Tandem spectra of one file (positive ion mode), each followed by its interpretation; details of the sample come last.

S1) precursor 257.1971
Abundant: [142.123 [C8H16NO+ (loss of C4H9N3O)],257.197 [C12H25N4O2+ (precursor)]]
Less abundant: [72.081 [C4H10N+ (loss of C8H15N3O2)],114.103 [C5H12N3+ (loss of C7H13NO2)],184.144 [C9H18N3O+ (loss of C3H7NO)]]
Low abundance: [97.076 [C5H9N2+ (loss of C7H16N2O2)],201.171 [C9H21N4O+ (loss of C3H4O)]]
Call: Ion C12H25N4O2+, likely [M+H]+ of C12H24N4O2; structure open. Confidence 0.95. Elutes at 3.0 min.

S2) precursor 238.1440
Abundant: [221.118 [C13H17O3+ (loss of NH3)],238.145 [C13H20NO3+ (precursor)]]
Less abundant: [193.124 [C12H17O2+ (loss of CH3NO)]]
Low abundance: [70.065 [C4H8N+ (loss of C9H12O3)],109.065 [C7H9O+ (loss of C6H11NO2)],121.029 [C7H5O2+ (loss of C6H15NO)],154.086 [C8H12NO2+ (loss of C5H8O)]]
Call: The ion is C13H20NO3+. Confidence 1.00. Elutes at 4.7 min.

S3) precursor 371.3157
Abundant: [129.055 [C6H9O3+]]
Less abundant: [101.060 [C5H9O2+],147.066 [C6H11O4+]]
Low abundance: [241.181 [C14H25O3+ (loss of C8H18O)]]
Call: The ion is C22H43O4+. Confidence 0.98. Elutes at 17.9 min.

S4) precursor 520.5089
Abundant: [264.269 [C18H34N+]]
Less abundant: [520.509 [C34H66NO2+ (precursor)]]
Low abundance: [252.268 [C17H34N+],282.280 [C18H36NO+]]
Call: The ion is C34H66NO2+. Class: Sphingolipids. Confidence 1.00. Elutes at 21.3 min.

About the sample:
MS platform: impact II
Time: 48 h
Dose: 30 uM
Run type: medium control
Extract: C18 solid-phase extraction
Medium: SCFM2
Dataset: Burkholderia trimethoprim SCFM2vsLB
